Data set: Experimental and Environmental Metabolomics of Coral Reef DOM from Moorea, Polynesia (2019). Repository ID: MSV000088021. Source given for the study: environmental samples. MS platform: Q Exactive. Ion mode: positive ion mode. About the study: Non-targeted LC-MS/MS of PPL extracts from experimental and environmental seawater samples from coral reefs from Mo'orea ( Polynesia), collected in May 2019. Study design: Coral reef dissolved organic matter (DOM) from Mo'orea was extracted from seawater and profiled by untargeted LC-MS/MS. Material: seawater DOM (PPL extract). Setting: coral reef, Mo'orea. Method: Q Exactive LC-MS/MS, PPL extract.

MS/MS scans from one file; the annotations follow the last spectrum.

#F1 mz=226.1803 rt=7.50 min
79.054 = 7% (C6H7+),
81.070 = 28% (C6H9+),
83.086 = 24% (C6H11+),
93.070 = 12% (C7H9+),
95.086 = 25% (C7H11+),
97.065 = 8% (C6H9O+),
97.101 = 17% (C7H13+),
100.076 = 6% (C5H10NO+),
107.086 = 21% (C8H11+),
111.080 = 8% (C7H11O+),
114.091 = 6% (C6H12NO+),
121.101 = 19% (C9H13+),
124.112 = 8% (C8H14N+),
138.128 = 6% (C9H16N+ (C4H8O2 lost)),
150.063 = 10%,
163.148 = 39% (C12H19+ (CH5NO2 lost)),
173.133 = 12% (C13H17+ (2 H2O + NH3 lost)),
180.175 = 80% (C12H22N+ (CH2O2 lost)),
181.159 = 12% (C12H21O+ (CH3NO lost)),
198.185 = 11%,
208.170 = 15% (C13H22NO+ (H2O lost)),
226.180 = 100% (C13H24NO2+ (precursor))
#F2 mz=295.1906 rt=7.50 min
85.065 = 22% (C5H9O+),
93.070 = 29% (C7H9+),
95.086 = 29% (C7H11+),
99.044 = 58% (C5H7O2+),
107.086 = 36% (C8H11+),
109.065 = 45% (C7H9O+),
119.086 = 30% (C9H11+),
123.080 = 37% (C8H11O+),
135.080 = 22% (C9H11O+),
137.096 = 24% (C9H13O+),
149.096 = 23% (C10H13O+),
157.101 = 39% (C12H13+),
159.117 = 100% (C12H15+),
167.107 = 27% (C10H15O2+),
177.127 = 46% (C12H17O+),
195.138 = 29% (C12H19O2+),
199.148 = 59% (C15H19+ (C2H8O4 lost)),
201.127 = 38% (C14H17O+ (C3H10O3 lost)),
217.159 = 41% (C15H21O+ (C2H6O3 lost)),
241.159 = 29% (C17H21O+ (3 H2O lost)),
259.169 = 58% (C17H23O2+ (2 H2O lost)),
277.180 = 54% (C17H25O3+ (H2O lost))
#F3 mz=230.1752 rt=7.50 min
81.070 = 5% (C6H9+),
93.070 = 6% (C7H9+),
95.086 = 5% (C7H11+),
97.065 = 7% (C6H9O+),
107.086 = 8% (C8H11+),
135.117 = 37% (C10H15+ (C2H9NO3 lost)),
152.143 = 19% (C10H18N+ (C2H6O3 lost)),
153.127 = 23% (C10H17O+ (C2H7NO2 lost)),
163.112 = 7% (C11H15O+ (CH9NO2 lost)),
170.154 = 7% (C10H20NO+ (C2H4O2 lost)),
180.138 = 13% (C11H18NO+ (CH6O2 lost)),
198.149 = 100% (C11H20NO2+ (CH4O lost))
#F4 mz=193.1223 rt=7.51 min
93.070 = 5% (C7H9+),
95.049 = 8% (C6H7O+ (C6H10O lost)),
105.070 = 5% (C8H9+ (C4H8O2 lost)),
107.086 = 4% (C8H11+ (C4H6O2 lost)),
109.065 = 8% (C7H9O+ (C5H8O lost)),
109.101 = 5% (C8H13+ (C4H4O2 lost)),
119.049 = 11% (C8H7O+ (C4H10O lost)),
119.086 = 5% (C9H11+ (C3H6O2 lost)),
120.053 = 19%,
133.065 = 7% (C9H9O+ (C3H8O lost)),
133.101 = 8% (C10H13+ (C2H4O2 lost)),
135.081 = 15% (C9H11O+ (C3H6O lost)),
135.117 = 5% (C10H15+ (C2H2O2 lost)),
137.060 = 100% (C8H9O2+ (C4H8 lost)),
147.117 = 5% (C11H15+ (CH2O2 lost)),
149.096 = 4% (C10H13O+ (C2H4O lost)),
151.075 = 41% (C9H11O2+ (C3H6 lost)),
151.112 = 17% (C10H15O+ (C2H2O lost)),
175.112 = 27% (C12H15O+ (H2O lost)),
193.123 = 76% (C12H17O2+ (precursor))
#F5 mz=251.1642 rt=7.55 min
81.070 = 29% (C6H9+),
93.070 = 29% (C7H9+),
99.044 = 50%,
105.070 = 30% (C8H9+),
107.086 = 33% (C8H11+),
109.065 = 34% (C7H9O+),
119.086 = 31% (C9H11+),
121.101 = 26% (C9H13+),
123.080 = 55% (C8H11O+),
131.086 = 25% (C10H11+),
133.101 = 43% (C10H13+),
141.091 = 30%,
145.101 = 40% (C11H13+),
147.117 = 41% (C11H15+),
151.112 = 28%,
159.117 = 35% (C12H15+ (C3H8O3 lost)),
173.133 = 51% (C13H17+ (C2H6O3 lost)),
175.112 = 43% (C12H15O+ (C3H8O2 lost)),
191.143 = 37% (C13H19O+ (C2H4O2 lost)),
215.143 = 34% (C15H19O+ (2 H2O lost)),
233.154 = 87% (C15H21O2+ (H2O lost)),
251.165 = 100% (C15H23O3+ (precursor))
#F6 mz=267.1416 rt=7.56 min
165.073 = 7% (C10H13S+),
171.117 = 5% (C13H15+ (C2H8O2S lost)),
177.073 = 12% (C11H13S+ (C4H10O2 lost)),
179.089 = 7% (C11H15S+ (C4H8O2 lost)),
191.089 = 5% (C12H15S+ (C3H8O2 lost)),
193.068 = 50% (C11H13OS+ (C4H10O lost)),
193.104 = 9% (C12H17S+ (C3H6O2 lost)),
200.156 = 17% (C15H20+•),
207.120 = 4% (C13H19S+ (C2H4O2 lost)),
213.164 = 4%,
216.151 = 13% (C15H20O+•),
220.092 = 8%,
221.100 = 5% (C13H17OS+ (C2H6O lost)),
249.131 = 100% (C15H21OS+ (H2O lost)),
249.185 = 4%,
267.141 = 42% (C15H23O2S+ (precursor))
#F7 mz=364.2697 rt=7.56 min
81.070 = 4% (C6H9+),
85.065 = 72% (C5H9O+),
93.070 = 5% (C7H9+),
95.086 = 7% (C7H11+),
99.044 = 5% (C5H7O2+),
107.086 = 18% (C8H11+),
109.065 = 14% (C7H9O+),
121.101 = 13% (C9H13+),
123.081 = 6% (C8H11O+),
125.096 = 12% (C8H13O+),
131.086 = 7% (C10H11+),
139.112 = 7% (C9H15O+),
149.096 = 19% (C10H13O+),
163.133 = 4% (C8H19O3+),
167.107 = 100% (C10H15O2+),
185.117 = 21% (C10H17O3+)
#F8 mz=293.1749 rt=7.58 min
81.070 = 66% (C6H9+),
93.070 = 24% (C7H9+),
95.086 = 33% (C7H11+),
99.044 = 72% (C5H7O2+),
107.086 = 34% (C8H11+),
109.065 = 79% (C7H9O+),
119.086 = 26% (C9H11+),
121.101 = 45% (C9H13+),
123.080 = 62% (C8H11O+),
133.101 = 27% (C10H13+),
137.096 = 46% (C9H13O+),
149.096 = 23% (C10H13O+),
151.112 = 25% (C10H15O+),
165.091 = 69% (C10H13O2+),
175.112 = 22% (C12H15O+),
183.102 = 100% (C10H15O3+),
189.128 = 22% (C13H17O+),
219.138 = 26% (C14H19O2+ (C3H6O2 lost)),
229.106 = 24%,
275.165 = 37% (C17H23O3+ (H2O lost)),
275.201 = 50%,
293.174 = 34% (C17H25O4+ (precursor))
#F9 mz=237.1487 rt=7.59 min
81.070 = 14% (C6H9+),
93.070 = 5% (C7H9+),
95.049 = 5% (C6H7O+),
95.086 = 6% (C7H11+),
97.065 = 6% (C6H9O+),
107.086 = 8% (C8H11+),
109.065 = 100% (C7H9O+),
109.101 = 5% (C8H13+),
119.086 = 5% (C9H11+),
121.101 = 9% (C9H13+),
123.117 = 6% (C9H15+),
133.101 = 5% (C10H13+),
135.117 = 6% (C10H15+),
147.117 = 7% (C11H15+ (C3H6O3 lost)),
159.117 = 8% (C12H15+ (C2H6O3 lost)),
161.096 = 5% (C11H13O+ (C3H8O2 lost)),
163.112 = 5% (C11H15O+ (C3H6O2 lost)),
165.128 = 6% (C11H17O+ (C3H4O2 lost)),
177.128 = 6% (C12H17O+ (C2H4O2 lost)),
219.138 = 9% (C14H19O2+ (H2O lost)),
219.174 = 7%,
237.149 = 11% (C14H21O3+ (precursor))
#F10 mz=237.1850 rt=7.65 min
79.054 = 4% (C6H7+),
81.070 = 14% (C6H9+),
95.049 = 4% (C6H7O+),
95.086 = 6% (C7H11+),
97.065 = 5% (C6H9O+),
107.086 = 7% (C8H11+),
109.065 = 100% (C7H9O+),
109.101 = 4% (C8H13+),
121.101 = 10% (C9H13+),
123.080 = 4% (C8H11O+),
123.117 = 5% (C9H15+),
133.101 = 5% (C10H13+),
135.117 = 4% (C10H15+),
141.091 = 4% (C8H13O2+ (C7H12 lost)),
147.117 = 9% (C11H15+ (C4H10O2 lost)),
159.117 = 6% (C12H15+ (C3H10O2 lost)),
165.127 = 22% (C11H17O+ (C4H8O lost)),
219.139 = 5%,
219.174 = 10% (C15H23O+ (H2O lost)),
237.185 = 11% (C15H25O2+ (precursor))
#F11 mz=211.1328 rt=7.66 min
81.070 = 15% (C6H9+),
85.065 = 83% (C5H9O+),
93.070 = 14% (C7H9+),
95.049 = 14% (C6H7O+),
95.086 = 13% (C7H11+),
99.044 = 100% (C5H7O2+),
101.060 = 38% (C5H9O2+),
105.034 = 13% (C7H5O+),
105.070 = 26% (C8H9+),
107.086 = 13% (C8H11+),
109.065 = 12% (C7H9O+),
113.060 = 48% (C6H9O2+ (C6H10O lost)),
119.086 = 19% (C9H11+ (C3H8O3 lost)),
133.101 = 72% (C10H13+ (C2H6O3 lost)),
135.080 = 12% (C9H11O+ (C3H8O2 lost)),
147.117 = 24% (C11H15+ (CH2O2 + H2O lost)),
149.060 = 23% (C9H9O2+ (C3H10O lost)),
151.112 = 22% (C10H15O+ (C2H4O2 lost)),
157.101 = 19% (C12H13+ (3 H2O lost)),
175.112 = 43% (C12H15O+ (2 H2O lost)),
193.122 = 34% (C12H17O2+ (H2O lost)),
211.133 = 12% (C12H19O3+ (precursor))
#F12 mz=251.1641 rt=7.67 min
95.086 = 20% (C7H11+),
99.044 = 20% (C5H7O2+),
105.070 = 26% (C8H9+),
107.086 = 23% (C8H11+),
109.065 = 27% (C7H9O+),
119.086 = 32% (C9H11+),
121.101 = 21% (C9H13+),
123.080 = 26% (C8H11O+),
131.086 = 20% (C10H11+),
133.101 = 51% (C10H13+),
145.101 = 45% (C11H13+),
147.117 = 34% (C11H15+),
159.117 = 100% (C12H15+ (C3H8O3 lost)),
173.133 = 78% (C13H17+ (C2H6O3 lost)),
175.112 = 24% (C12H15O+ (C3H8O2 lost)),
187.148 = 34% (C14H19+ (CH2O2 + H2O lost)),
189.164 = 21% (C14H21+ (CH2O3 lost)),
191.143 = 23% (C13H19O+ (C2H4O2 lost)),
201.164 = 70%,
202.172 = 41%,
233.154 = 47% (C15H21O2+ (H2O lost)),
251.164 = 36% (C15H23O3+ (precursor))
#F13 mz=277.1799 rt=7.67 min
93.070 = 25% (C7H9+),
95.049 = 27% (C6H7O+),
95.086 = 28% (C7H11+),
99.044 = 25% (C5H7O2+),
107.086 = 32% (C8H11+),
109.065 = 51% (C7H9O+),
119.086 = 34% (C9H11+),
123.080 = 26% (C8H11O+),
133.101 = 29% (C10H13+),
135.081 = 29% (C9H11O+),
149.096 = 37% (C10H13O+),
151.075 = 36%,
157.101 = 25% (C12H13+),
159.117 = 46% (C12H15+),
173.133 = 25% (C13H17+),
177.127 = 34% (C12H17O+),
199.148 = 25%,
201.127 = 73% (C14H17O+ (C3H8O2 lost)),
219.138 = 57% (C14H19O2+ (C3H6O lost)),
259.133 = 31%,
259.169 = 45% (C17H23O2+ (H2O lost)),
277.179 = 100% (C17H25O3+ (precursor))
#F14 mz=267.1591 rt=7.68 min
93.070 = 40% (C7H9+),
99.044 = 37% (C5H7O2+),
107.086 = 43% (C8H11+),
119.086 = 38% (C9H11+),
121.101 = 61% (C9H13+),
123.080 = 37% (C8H11O+),
133.101 = 40% (C10H13+),
145.101 = 46% (C11H13+),
147.117 = 51% (C11H15+),
163.112 = 45% (C11H15O+),
171.117 = 56% (C13H15+ (C2H8O4 lost)),
177.073 = 66%,
189.127 = 100% (C13H17O+ (C2H6O3 lost)),
191.106 = 58% (C12H15O2+ (C3H8O2 lost)),
193.068 = 82%,
200.156 = 92%,
204.147 = 54%,
207.084 = 83%,
207.139 = 43% (C13H19O2+ (C2H4O2 lost)),
231.139 = 46% (C15H19O2+ (2 H2O lost)),
249.131 = 91%,
249.150 = 83%
#F15 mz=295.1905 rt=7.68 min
81.070 = 21% (C6H9+),
93.070 = 22% (C7H9+),
95.049 = 17% (C6H7O+),
95.086 = 28% (C7H11+),
99.044 = 32% (C5H7O2+),
107.086 = 32% (C8H11+),
109.065 = 100% (C7H9O+),
119.086 = 21% (C9H11+),
121.101 = 22% (C9H13+),
123.080 = 24% (C8H11O+),
125.096 = 18% (C8H13O+),
133.101 = 18% (C10H13+),
149.096 = 27% (C10H13O+),
151.076 = 21% (C9H11O2+),
159.117 = 30% (C12H15+),
167.107 = 30% (C10H15O2+),
177.128 = 23% (C12H17O+),
201.127 = 19% (C14H17O+ (C3H10O3 lost)),
219.138 = 18% (C14H19O2+ (C3H8O2 lost)),
259.170 = 24% (C17H23O2+ (2 H2O lost)),
277.180 = 37% (C17H25O3+ (H2O lost)),
295.189 = 22% (C17H27O4+ (precursor))
#F16 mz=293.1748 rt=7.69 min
81.070 = 39% (C6H9+),
93.070 = 21% (C7H9+),
95.086 = 24% (C7H11+),
99.044 = 43% (C5H7O2+),
105.070 = 17% (C8H9+),
107.086 = 22% (C8H11+),
109.065 = 60% (C7H9O+),
119.086 = 20% (C9H11+),
121.101 = 18% (C9H13+),
123.080 = 44% (C8H11O+),
137.096 = 33% (C9H13O+),
147.080 = 20% (C10H11O+),
147.117 = 26% (C11H15+),
149.096 = 20% (C10H13O+),
151.075 = 37% (C9H11O2+),
165.091 = 62% (C10H13O2+),
175.112 = 17% (C12H15O+),
183.102 = 100% (C10H15O3+),
217.123 = 21% (C14H17O2+ (C3H8O2 lost)),
257.153 = 18% (C17H21O2+ (2 H2O lost)),
275.163 = 33%,
293.172 = 32% (C17H25O4+ (precursor))
#F17 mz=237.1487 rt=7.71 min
81.070 = 16% (C6H9+),
93.070 = 6% (C7H9+),
95.049 = 6% (C6H7O+),
95.086 = 9% (C7H11+),
97.065 = 9% (C6H9O+),
107.086 = 11% (C8H11+),
109.065 = 100% (C7H9O+),
109.101 = 7% (C8H13+),
119.086 = 6% (C9H11+),
121.101 = 15% (C9H13+),
123.117 = 10% (C9H15+),
133.101 = 6% (C10H13+),
135.117 = 13% (C10H15+),
147.117 = 9% (C11H15+ (C3H6O3 lost)),
159.117 = 9% (C12H15+ (C2H6O3 lost)),
161.133 = 6% (C12H17+ (C2H4O3 lost)),
165.128 = 16% (C11H17O+ (C3H4O2 lost)),
177.127 = 6% (C12H17O+ (C2H4O2 lost)),
201.164 = 6%,
219.139 = 8% (C14H19O2+ (H2O lost)),
219.174 = 16%,
237.149 = 11% (C14H21O3+ (precursor))
#F18 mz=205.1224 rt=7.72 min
81.070 = 6% (C6H9+),
93.070 = 5% (C7H9+),
95.049 = 33% (C6H7O+),
97.065 = 6% (C6H9O+),
105.070 = 20% (C8H9+),
107.086 = 8% (C8H11+ (C5H6O2 lost)),
109.065 = 22% (C7H9O+ (C6H8O lost)),
119.086 = 12% (C9H11+ (C4H6O2 lost)),
121.101 = 13% (C9H13+ (C4H4O2 lost)),
131.086 = 7% (C10H11+ (C3H6O2 lost)),
135.080 = 5% (C9H11O+ (C4H6O lost)),
135.117 = 8% (C10H15+ (C3H2O2 lost)),
145.101 = 47% (C11H13+ (C2H4O2 lost)),
147.081 = 22% (C10H11O+ (C3H6O lost)),
147.117 = 7% (C11H15+ (C2H2O2 lost)),
159.117 = 27% (C12H15+ (CH2O2 lost)),
163.112 = 100% (C11H15O+ (C2H2O lost)),
172.088 = 6%,
177.127 = 7% (C12H17O+ (CO lost)),
187.112 = 27% (C13H15O+ (H2O lost)),
205.122 = 71% (C13H17O2+ (precursor))
#F19 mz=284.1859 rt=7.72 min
93.071 = 13%,
99.045 = 11%,
101.061 = 19%,
105.071 = 12%,
107.087 = 9%,
119.086 = 9% (C9H11+),
121.101 = 31% (C9H13+),
147.117 = 14% (C11H15+),
161.133 = 10% (C12H17+),
163.075 = 29%,
171.117 = 14% (C13H15+),
183.102 = 10% (C10H15O3+),
189.127 = 42% (C13H17O+ (C2H9NO3 lost)),
191.107 = 17% (C12H15O2+ (C3H11NO2 lost)),
203.143 = 11% (C14H19O+ (CH7NO3 lost)),
207.138 = 24% (C13H19O2+ (C2H7NO2 lost)),
213.128 = 13% (C15H17O+ (H9NO3 lost)),
221.154 = 12% (C14H21O2+ (CH5NO2 lost)),
231.138 = 35% (C15H19O2+ (2 H2O + NH3 lost)),
249.149 = 100% (C15H21O3+ (H2O + NH3 lost)),
266.190 = 15%,
267.159 = 47% (C15H23O4+ (NH3 lost))
#F20 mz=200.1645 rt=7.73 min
79.054 = 7% (C6H7+),
81.070 = 100% (C6H9+),
83.086 = 6% (C6H11+),
85.065 = 49% (C5H9O+),
91.054 = 10% (C7H7+),
93.070 = 5% (C7H9+),
95.085 = 99% (C7H11+),
97.065 = 8% (C6H9O+),
99.080 = 9% (C6H11O+),
105.070 = 14% (C8H9+ (C3H13NO2 lost)),
107.085 = 6% (C8H11+ (C3H11NO2 lost)),
119.086 = 15% (C9H11+ (C2H11NO2 lost)),
121.101 = 13% (C9H13+ (C2H9NO2 lost)),
123.117 = 15% (C9H15+ (C2H7NO2 lost)),
137.132 = 9% (C10H17+ (CH5NO2 lost)),
147.117 = 55% (C11H15+ (2 H2O + NH3 lost)),
165.127 = 38% (C11H17O+ (H2O + NH3 lost)),
183.138 = 19% (C11H19O2+ (NH3 lost)),
200.165 = 7% (C11H22NO2+ (precursor))
#F21 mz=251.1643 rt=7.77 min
95.086 = 14% (C7H11+),
105.070 = 21% (C8H9+),
107.086 = 18% (C8H11+),
109.065 = 14% (C7H9O+),
119.086 = 22% (C9H11+),
121.101 = 15% (C9H13+),
123.080 = 18% (C8H11O+),
131.086 = 18% (C10H11+),
133.101 = 24% (C10H13+),
145.101 = 34% (C11H13+),
147.117 = 30% (C11H15+),
157.101 = 14% (C12H13+ (C3H10O3 lost)),
159.117 = 100% (C12H15+ (C3H8O3 lost)),
161.133 = 17% (C12H17+ (C3H6O3 lost)),
173.133 = 44% (C13H17+ (C2H6O3 lost)),
175.112 = 18% (C12H15O+ (C3H8O2 lost)),
187.148 = 18% (C14H19+ (CH2O2 + H2O lost)),
201.164 = 59%,
202.172 = 31%,
215.143 = 13% (C15H19O+ (2 H2O lost)),
233.154 = 27% (C15H21O2+ (H2O lost)),
251.164 = 18% (C15H23O3+ (precursor))
#F22 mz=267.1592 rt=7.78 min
85.065 = 53% (C5H9O+),
99.044 = 98% (C5H7O2+),
105.070 = 26% (C8H9+),
107.086 = 33% (C8H11+),
109.065 = 43% (C7H9O+),
119.086 = 30% (C9H11+),
121.101 = 31% (C9H13+),
123.080 = 29% (C8H11O+),
133.101 = 30% (C10H13+),
135.080 = 26% (C9H11O+),
145.101 = 42% (C11H13+),
147.117 = 26% (C11H15+),
149.096 = 29% (C10H13O+),
161.096 = 29% (C11H13O+),
163.112 = 41% (C11H15O+),
171.117 = 30% (C13H15+ (C2H8O4 lost)),
189.127 = 49% (C13H17O+ (C2H6O3 lost)),
191.107 = 59% (C12H15O2+ (C3H8O2 lost)),
205.122 = 87% (C13H17O2+ (C2H6O2 lost)),
223.133 = 61% (C13H19O3+ (C2H4O lost)),
231.138 = 100% (C15H19O2+ (2 H2O lost)),
249.148 = 66% (C15H21O3+ (H2O lost))
#F23 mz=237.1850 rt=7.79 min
81.070 = 32% (C6H9+),
93.070 = 18% (C7H9+),
95.049 = 19% (C6H7O+),
95.086 = 28% (C7H11+),
97.065 = 42% (C6H9O+),
105.070 = 27% (C8H9+),
107.086 = 56% (C8H11+),
109.065 = 40% (C7H9O+),
119.085 = 25% (C9H11+),
121.101 = 70% (C9H13+),
123.117 = 100% (C9H15+),
133.101 = 22% (C10H13+),
135.117 = 18% (C10H15+),
145.101 = 26%,
151.112 = 21% (C10H15O+ (C5H10O lost)),
159.117 = 27% (C12H15+ (C3H10O2 lost)),
161.133 = 40% (C12H17+ (C3H8O2 lost)),
163.112 = 62% (C11H15O+ (C4H10O lost)),
201.164 = 24% (C15H21+ (2 H2O lost)),
219.139 = 22%,
219.174 = 57% (C15H23O+ (H2O lost)),
237.185 = 49% (C15H25O2+ (precursor))
#F24 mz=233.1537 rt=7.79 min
81.070 = 45% (C6H9+),
105.070 = 44% (C8H9+),
107.086 = 27% (C8H11+),
109.065 = 44% (C7H9O+),
119.086 = 25% (C9H11+),
123.080 = 85% (C8H11O+),
127.075 = 38% (C7H11O2+),
131.086 = 27% (C10H11+),
133.101 = 33% (C10H13+),
135.081 = 21% (C9H11O+ (C6H10O lost)),
145.101 = 36% (C11H13+ (C4H8O2 lost)),
147.117 = 23% (C11H15+ (C4H6O2 lost)),
151.112 = 32% (C10H15O+ (C5H6O lost)),
157.101 = 37% (C12H13+ (C3H8O2 lost)),
173.096 = 31% (C12H13O+ (C3H8O lost)),
173.133 = 52% (C13H17+ (C2H4O2 lost)),
175.112 = 83% (C12H15O+ (C3H6O lost)),
191.143 = 76% (C13H19O+ (C2H2O lost)),
197.132 = 41% (C15H17+ (2 H2O lost)),
215.108 = 46%,
215.143 = 100% (C15H19O+ (H2O lost)),
233.154 = 92% (C15H21O2+ (precursor))
#F25 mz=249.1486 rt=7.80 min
95.049 = 28% (C6H7O+),
99.044 = 15% (C5H7O2+),
107.086 = 22% (C8H11+),
109.065 = 15% (C7H9O+),
119.086 = 17% (C9H11+),
121.101 = 16% (C9H13+),
135.080 = 15% (C9H11O+),
145.101 = 34% (C11H13+),
147.117 = 15% (C11H15+),
149.096 = 20% (C10H13O+),
161.096 = 20% (C11H13O+ (C4H8O2 lost)),
171.117 = 21% (C13H15+ (C2H6O3 lost)),
173.096 = 24% (C12H13O+ (C3H8O2 lost)),
185.133 = 14% (C14H17+ (CH2O2 + H2O lost)),
189.127 = 35% (C13H17O+ (C2H4O2 lost)),
191.107 = 28% (C12H15O2+ (C3H6O lost)),
203.143 = 23% (C14H19O+ (CH2O2 lost)),
207.138 = 15% (C13H19O2+ (C2H2O lost)),
213.128 = 17% (C15H17O+ (2 H2O lost)),
231.138 = 61% (C15H19O2+ (H2O lost)),
232.076 = 26%,
249.148 = 100% (C15H21O3+ (precursor))

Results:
F1 (226.1803): Level 3: related to the [M+H-H2O]+ ion of Brassylic acid, O=C(O)CCCCCCCCCCCC(=O)O, with +HN -O (-0.9840 Da). 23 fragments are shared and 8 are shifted. Ion formula C13H24NO2+. Most simply O replaced by NH (such as acid to amide), position undetermined. The scaffold is a hypothesis.
F2 (295.1906): Ion formula C17H27O4+; adduct and structure open.
F3 (230.1752): C12H24NO3+; most likely C12H23NO3 as [M+H]+. No structure assigned.
F4 (193.1223): Ion formula C12H17O2+; adduct and structure open.
F5 (251.1642): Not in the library, but it fragments like Damsin (C=C1C(=O)OC2C1CCC(C)C1CCC(=O)C12C) offset by +2.0157 = +H2. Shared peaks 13, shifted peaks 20. That gives C15H22O3 ([M+H]+). Treat the relationship as a lead only.
F6 (267.1416): Ion formula C15H23O2S+; adduct and structure open.
F7 (364.2697): C18H38NO6+; most likely C18H34O6 as [M+NH4]+. No structure assigned.
F8 (293.1749): Ion formula C17H25O4+; adduct and structure open.
F9 (237.1487): Ion formula C14H21O3+; adduct and structure open.
F10 (237.1850): Ion formula C15H25O2+; adduct and structure open.
F11 (211.1328): Ion formula C12H19O3+; adduct and structure open.
F12 (251.1641): C15H23O3+; most likely C15H22O3 as [M+H]+. No structure assigned.
F13 (277.1799): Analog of 7alpha-Hydroxydehydrocostus lactone (C=C1CCC2(O)C(=C)C(=O)OC2C2C(=C)CCC12); mass difference +30.0470, +C2H6. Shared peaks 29, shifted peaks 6. That gives C17H24O3 ([M+H]+). The scaffold is a hypothesis. Co-elutes with F15, which gives this ion as a fragment: possibly formed in the source.
F14 (267.1591): Ion formula C15H23O4+; adduct and structure open.
F15 (295.1905): C17H27O4+; most likely C17H26O4 as [M+H]+. No structure assigned.
F16 (293.1748): Ion formula C17H25O4+; adduct and structure open.
F17 (237.1487): Ion formula C14H21O3+; adduct and structure open.
F18 (205.1224): Ion formula C13H17O2+; adduct and structure open.
F19 (284.1859): C15H26NO4+; most likely C15H22O4 as [M+NH4]+. No structure assigned.
F20 (200.1645): Ion formula C11H22NO2+; adduct and structure open.
F21 (251.1643): C15H23O3+; most likely C15H22O3 as [M+H]+. No structure assigned.
F22 (267.1592): Ion formula C15H23O4+; adduct and structure open.
F23 (237.1850): Ion formula C15H25O2+; adduct and structure open.
F24 (233.1537): Ion formula C15H21O2+; adduct and structure open.
F25 (249.1486): Ion formula C15H21O3+; adduct and structure open.
